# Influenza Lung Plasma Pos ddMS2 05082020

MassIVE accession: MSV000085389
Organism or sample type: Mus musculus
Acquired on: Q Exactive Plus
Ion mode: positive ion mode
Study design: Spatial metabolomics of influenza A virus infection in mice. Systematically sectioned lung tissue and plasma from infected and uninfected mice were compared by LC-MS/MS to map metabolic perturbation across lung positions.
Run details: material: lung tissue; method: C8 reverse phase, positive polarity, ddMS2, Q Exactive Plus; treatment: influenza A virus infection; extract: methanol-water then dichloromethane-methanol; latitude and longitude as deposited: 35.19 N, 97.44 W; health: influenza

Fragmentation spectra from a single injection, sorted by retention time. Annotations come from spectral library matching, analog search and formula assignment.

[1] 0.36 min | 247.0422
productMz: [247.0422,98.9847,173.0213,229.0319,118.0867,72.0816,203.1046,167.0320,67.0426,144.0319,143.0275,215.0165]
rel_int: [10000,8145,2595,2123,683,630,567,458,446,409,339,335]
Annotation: C7H12NaO8+; most likely C7H12O8 as [M+Na]+. No structure assigned.
Assigned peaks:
- 167.0320 C6H8NaO4+ loss of CH4O4
- 215.0165 C6H8NaO7+ loss of CH4O
- 229.0319 C7H10NaO7+ loss of H2O
- 247.0422 precursor
Possible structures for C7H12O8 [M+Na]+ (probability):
- 0.06 2,3,5-trihydroxy-4-methoxyhexanedioic acid, COC(C(O)C(=O)O)C(O)C(O)C(=O)O
- 0.04 2,3,4-trihydroxy-5-methoxyhexanedioic acid, COC(C(=O)O)C(O)C(O)C(O)C(=O)O (in silico)
- 0.04 3,4,5,6-tetrahydroxy-3-methoxyoxane-2-carboxylic acid, COC1(O)C(C(=O)O)OC(O)C(O)C1O
- 0.86 none of these

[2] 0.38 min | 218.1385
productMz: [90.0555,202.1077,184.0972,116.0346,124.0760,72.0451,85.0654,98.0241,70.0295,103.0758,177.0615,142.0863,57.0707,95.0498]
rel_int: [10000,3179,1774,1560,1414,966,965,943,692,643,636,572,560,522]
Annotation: Ion formula C10H20NO4+; adduct and structure open.
Assigned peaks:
- 57.0707 C4H9+ loss of C6H11NO4
- 70.0295 C3H4NO+ loss of C7H16O3
- 72.0451 C3H6NO+ loss of C7H14O3
- 85.0654 C5H9O+ loss of C5H11NO3
- 90.0555 C3H8NO2+ loss of C7H12O2
- 95.0498 C6H7O+ loss of C4H13NO3
- 98.0241 C4H4NO2+ loss of C6H16O2
- 103.0758 C5H11O2+ loss of C5H9NO2
- 116.0346 C4H6NO3+ loss of C6H14O
- 124.0760 C7H10NO+ loss of C3H10O3
- 142.0863 C7H12NO2+ loss of C3H8O2
- 184.0972 C9H14NO3+ loss of CH6O
- 202.1077 C9H16NO4+ loss of CH4

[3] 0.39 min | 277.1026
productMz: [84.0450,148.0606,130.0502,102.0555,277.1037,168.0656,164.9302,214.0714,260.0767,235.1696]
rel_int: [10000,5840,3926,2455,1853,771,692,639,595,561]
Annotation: [M+H]+ of .gamma.-Glutamyl-L-glutamic Acid (C10H16N2O7); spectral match. NC(CCC(=O)NC(CCC(=O)O)C(=O)O)C(=O)O Regioisomers cannot be ruled out by MS2. Belongs to Carboxylic acids and derivatives.
Assigned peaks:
- 84.0450 C4H6NO+ loss of C6H11NO6
- 102.0555 C4H8NO2+ from *CCC(N)C(=O)O
- 130.0502 C5H8NO3+ from *C(=O)CCC(N)C(=O)O
- 148.0606 C5H10NO4+ from *NC(CCC(=O)O)C(=O)O
- 168.0656 C8H10NO3+ loss of C2H7NO4
- 214.0714 C9H12NO5+ loss of CH5NO2
- 260.0767 C10H14NO7+ loss of NH3
- 277.1037 precursor

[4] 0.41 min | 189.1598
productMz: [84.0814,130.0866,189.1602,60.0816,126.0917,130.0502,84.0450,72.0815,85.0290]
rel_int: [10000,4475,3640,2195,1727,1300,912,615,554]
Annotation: C9H20N2O2, [M+H]+: Nepsilon,nepsilon,nepsilon-trimethyllysine or an isomer (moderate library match). C[N+](C)(C)CCCCC(N)C(=O)[O-]. (Organic acids and derivatives / Carboxylic acids and derivatives).
Assigned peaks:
- 60.0816 C3H10N+ loss of C6H11NO2
- 84.0814 C5H10N+ loss of C4H11NO2
- 130.0866 C6H12NO2+ loss of C3H9N
- 189.1602 precursor

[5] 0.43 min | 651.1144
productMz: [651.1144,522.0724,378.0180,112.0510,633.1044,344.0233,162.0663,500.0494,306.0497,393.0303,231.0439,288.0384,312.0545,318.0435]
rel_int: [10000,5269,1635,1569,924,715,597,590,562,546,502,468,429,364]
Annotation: Best formula C23H17F3N10O10 as [M+H]+; not identified further.
Assigned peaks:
- 112.0510 C4H6N3O+
- 633.1044 C23H16F3N10O9+ loss of H2O
- 651.1144 precursor

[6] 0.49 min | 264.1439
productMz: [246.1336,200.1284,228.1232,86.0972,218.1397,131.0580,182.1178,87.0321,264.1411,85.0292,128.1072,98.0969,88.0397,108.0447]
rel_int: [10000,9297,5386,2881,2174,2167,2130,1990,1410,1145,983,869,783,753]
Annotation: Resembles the [M+H]+ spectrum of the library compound (CC(C)CC(NC(C=O)C(O)C(O)C(O)CO)C(=O)O, m/z 294.1547); the precursor differs by -CH2O. That gives C11H21NO6 ([M+H]+). Treat the relationship as a lead only.
Assigned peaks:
- 85.0292 C4H5O2+ loss of C7H17NO4
- 86.0972 C5H12N+ loss of C6H10O6
- 88.0397 C3H6NO2+ loss of C8H16O4
- 98.0969 C6H12N+ loss of C5H10O6
- 128.1072 C7H14NO+ loss of C4H8O5
- 182.1178 C10H16NO2+ loss of CH6O4
- 200.1284 C10H18NO3+ loss of CH2O2 + H2O
- 218.1397 C10H20NO4+ loss of CH2O2
- 228.1232 C11H18NO4+ loss of 2 H2O
- 246.1336 C11H20NO5+ loss of H2O

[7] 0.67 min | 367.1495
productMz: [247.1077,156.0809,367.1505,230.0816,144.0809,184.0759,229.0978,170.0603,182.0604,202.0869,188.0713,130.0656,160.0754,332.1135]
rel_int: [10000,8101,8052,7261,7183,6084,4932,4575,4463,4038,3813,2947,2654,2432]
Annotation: Formula only (level 4): C17H22N2O7, [M+H]+.
Assigned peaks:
- 130.0656 C9H8N+
- 144.0809 C10H10N+
- 156.0809 C11H10N+
- 170.0603 C11H8NO+ loss of C6H15NO6
- 182.0604 C12H8NO+ loss of C5H15NO6
- 184.0759 C12H10NO+ loss of C5H13NO6
- 188.0713 C11H10NO2+ loss of C6H13NO5
- 202.0869 C12H12NO2+ loss of C5H11NO5
- 229.0978 C13H13N2O2+ loss of C4H10O5
- 230.0816 C13H12NO3+ loss of C4H11NO4
- 247.1077 C13H15N2O3+ loss of C4H8O4
- 332.1135 C17H18NO6+ loss of H2O + NH3
- 367.1505 precursor

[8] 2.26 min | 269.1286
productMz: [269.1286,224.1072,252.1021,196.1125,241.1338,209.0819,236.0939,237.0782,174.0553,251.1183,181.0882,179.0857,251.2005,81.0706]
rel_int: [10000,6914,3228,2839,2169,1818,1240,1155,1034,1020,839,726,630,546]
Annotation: Level 4: C16H17N2O2+.
Assigned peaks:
- 81.0706 C6H9+ loss of C10H8N2O2
- 174.0553 C10H8NO2+ loss of C6H9N
- 179.0857 C14H11+ loss of C2H6N2O2
- 196.1125 C14H14N+ loss of C2H3NO2
- 224.1072 C15H14NO+ loss of CH3NO
- 237.0782 C15H11NO2+•
- 241.1338 C15H17N2O+ loss of CO
- 251.1183 C16H15N2O+ loss of H2O
- 252.1021 C16H14NO2+ loss of NH3
- 269.1286 precursor

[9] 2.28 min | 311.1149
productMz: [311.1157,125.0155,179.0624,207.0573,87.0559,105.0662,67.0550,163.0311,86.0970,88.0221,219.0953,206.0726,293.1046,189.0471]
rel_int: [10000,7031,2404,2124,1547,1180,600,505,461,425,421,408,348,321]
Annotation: Ion formula C15H20ClN2O3+; adduct and structure open.
Assigned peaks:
- 67.0550 C5H7+
- 86.0970 C5H12N+
- 87.0559 C3H7N2O+
- 105.0662 C3H9N2O2+
- 125.0155 C7H6Cl+ loss of C8H14N2O3
- 163.0311 C10H8Cl+ loss of C5H12N2O3
- 179.0624 C11H12Cl+ loss of C4H8N2O3
- 189.0471 C12H10Cl+ loss of C3H10N2O3
- 207.0573 C12H12ClO+ loss of C3H8N2O2
- 219.0953 C14H16Cl+ loss of CH4N2O3
- 311.1157 precursor

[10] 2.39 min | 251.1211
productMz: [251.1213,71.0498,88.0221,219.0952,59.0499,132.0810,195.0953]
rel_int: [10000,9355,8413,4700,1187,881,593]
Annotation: Level 4: C13H18N2OS | [M+H]+.
Assigned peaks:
- 59.0499 C3H7O+ loss of C10H12N2S
- 71.0498 C4H7O+ loss of C9H12N2S
- 88.0221 C3H6NS+ loss of C10H13NO
- 132.0810 C9H10N+ loss of C4H9NOS
- 195.0953 C10H15N2S+ loss of C3H4O
- 219.0952 C12H15N2S+ loss of CH4O
- 251.1213 precursor

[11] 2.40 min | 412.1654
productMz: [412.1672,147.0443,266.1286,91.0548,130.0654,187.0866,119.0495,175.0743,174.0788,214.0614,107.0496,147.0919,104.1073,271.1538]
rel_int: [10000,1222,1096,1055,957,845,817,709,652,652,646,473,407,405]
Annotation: Ion formula C25H22N3O3+; adduct and structure open.
Assigned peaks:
- 91.0548 C7H7+
- 107.0496 C7H7O+
- 119.0495 C8H7O+
- 130.0654 C9H8N+
- 147.0443 C9H7O2+
- 147.0919 C9H11N2+
- 174.0788 C10H10N2O+•
- 175.0743 C9H9N3O+•
- 187.0866 C11H11N2O+
- 214.0614 C11H8N3O2+ loss of C14H14O
- 266.1286 C16H16N3O+ loss of C9H6O2
- 412.1672 precursor

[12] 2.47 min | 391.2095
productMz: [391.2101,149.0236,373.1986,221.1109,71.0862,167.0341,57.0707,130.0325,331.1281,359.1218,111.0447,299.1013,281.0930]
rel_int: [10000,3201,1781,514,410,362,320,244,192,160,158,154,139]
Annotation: C20H32NaO6+; most likely C20H32O6 as [M+Na]+. No structure assigned.
Assigned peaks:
- 57.0707 C4H9+
- 71.0862 C5H11+
- 111.0447 C6H7O2+
- 149.0236 C8H5O3+
- 167.0341 C8H7O4+
- 373.1986 C20H30NaO5+ loss of H2O
- 391.2101 precursor

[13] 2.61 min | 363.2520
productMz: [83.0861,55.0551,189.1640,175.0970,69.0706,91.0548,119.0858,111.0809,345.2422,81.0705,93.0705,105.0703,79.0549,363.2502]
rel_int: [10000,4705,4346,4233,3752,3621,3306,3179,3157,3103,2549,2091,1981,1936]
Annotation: Ion formula C22H35O4+; adduct and structure open.
Assigned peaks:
- 55.0551 C4H7+
- 69.0706 C5H9+
- 79.0549 C6H7+
- 81.0705 C6H9+
- 83.0861 C6H11+
- 91.0548 C7H7+
- 93.0705 C7H9+
- 105.0703 C8H9+
- 111.0809 C7H11O+
- 119.0858 C9H11+
- 175.0970 C8H15O4+ loss of C14H20
- 189.1640 C14H21+ loss of C8H14O4
- 345.2422 C22H33O3+ loss of H2O
- 363.2502 precursor

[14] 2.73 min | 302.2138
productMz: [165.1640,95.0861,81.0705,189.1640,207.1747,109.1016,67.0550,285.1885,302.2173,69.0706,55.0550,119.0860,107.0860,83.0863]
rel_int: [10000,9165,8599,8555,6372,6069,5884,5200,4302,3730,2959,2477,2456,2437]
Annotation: Tentative composition C16H32NO2S+.
Assigned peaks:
- 55.0550 C4H7+
- 67.0550 C5H7+
- 69.0706 C5H9+
- 81.0705 C6H9+
- 83.0863 C6H11+
- 95.0861 C7H11+
- 107.0860 C8H11+ loss of C8H21NO2S
- 109.1016 C8H13+ loss of C8H19NO2S
- 119.0860 C9H11+ loss of C7H21NO2S
- 165.1640 C12H21+ loss of C4H11NO2S
- 189.1640 C14H21+ loss of C2H11NO2S
- 207.1747 C14H23O+ loss of C2H9NOS
- 285.1885 C16H29O2S+ loss of NH3
- 302.2173 precursor

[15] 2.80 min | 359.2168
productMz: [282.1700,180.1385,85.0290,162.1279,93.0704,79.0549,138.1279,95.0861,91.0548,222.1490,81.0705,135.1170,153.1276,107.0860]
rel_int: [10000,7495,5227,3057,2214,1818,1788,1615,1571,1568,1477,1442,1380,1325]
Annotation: Tentative composition C17H31N2O6+.
Assigned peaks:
- 79.0549 C6H7+
- 81.0705 C6H9+
- 85.0290 C4H5O2+
- 91.0548 C7H7+
- 93.0704 C7H9+
- 95.0861 C7H11+
- 107.0860 C8H11+
- 135.1170 C10H15+
- 138.1279 C9H16N+
- 153.1276 C10H17O+
- 162.1279 C11H16N+ loss of C6H15NO6
- 180.1385 C11H18NO+ loss of C6H13NO5
- 222.1490 C13H20NO2+ loss of C4H11NO4
- 282.1700 C15H24NO4+ loss of C2H7NO2

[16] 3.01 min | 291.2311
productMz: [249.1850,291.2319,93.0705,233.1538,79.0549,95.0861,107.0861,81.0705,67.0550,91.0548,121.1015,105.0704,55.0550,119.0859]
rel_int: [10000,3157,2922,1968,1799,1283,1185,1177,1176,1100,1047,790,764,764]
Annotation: Ion formula C19H31O2+; adduct and structure open.
Assigned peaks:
- 55.0550 C4H7+
- 67.0550 C5H7+
- 79.0549 C6H7+
- 81.0705 C6H9+
- 91.0548 C7H7+
- 93.0705 C7H9+ loss of C12H22O2
- 95.0861 C7H11+ loss of C12H20O2
- 105.0704 C8H9+ loss of C11H22O2
- 107.0861 C8H11+ loss of C11H20O2
- 119.0859 C9H11+ loss of C10H20O2
- 121.1015 C9H13+ loss of C10H18O2
- 233.1538 C15H21O2+ loss of C4H10
- 249.1850 C16H25O2+ loss of C3H6
- 291.2319 precursor

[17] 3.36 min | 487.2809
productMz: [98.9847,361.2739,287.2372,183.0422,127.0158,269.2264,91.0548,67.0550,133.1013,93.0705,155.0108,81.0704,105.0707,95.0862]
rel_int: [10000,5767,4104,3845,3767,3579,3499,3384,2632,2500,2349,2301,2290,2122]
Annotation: C25H44O7P+; most likely C25H43O7P as [M+H]+. No structure assigned. Class: Glycerophospholipids.
Assigned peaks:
- 67.0550 C5H7+
- 81.0704 C6H9+
- 91.0548 C7H7+
- 93.0705 C7H9+
- 95.0862 C7H11+
- 98.9847 H4O4P+
- 105.0707 C8H9+
- 127.0158 C2H8O4P+
- 133.1013 C10H13+
- 155.0108 C3H8O5P+
- 183.0422 C5H12O5P+
- 269.2264 C20H29+
- 287.2372 C20H31O+
- 361.2739 C23H37O3+ loss of C2H7O4P
Possible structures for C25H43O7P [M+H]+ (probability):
- 0.17 CCCCCC=CCC=CCC=CCC=CCCCC(=O)OCC(O)COP(=O)(O)OCC (in silico)
- 0.04 CCCCCC=CCC=CCC=CCC=CCCCC(=O)OC(CO)COP(=O)(O)OCC (in silico)
- 0.79 none of these

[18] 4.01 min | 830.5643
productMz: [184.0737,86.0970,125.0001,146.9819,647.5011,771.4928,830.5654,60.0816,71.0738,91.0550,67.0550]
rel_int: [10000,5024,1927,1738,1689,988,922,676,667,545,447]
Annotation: Ion formula C46H82NNaO8P+; adduct and structure open. Class: Glycerophospholipids.
Assigned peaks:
- 60.0816 C3H10N+
- 67.0550 C5H7+
- 86.0970 C5H12N+
- 91.0550 C7H7+
- 146.9819 C2H5NaO4P+
- 771.4928 C43H73NaO8P+ loss of C3H9N
- 830.5654 precursor
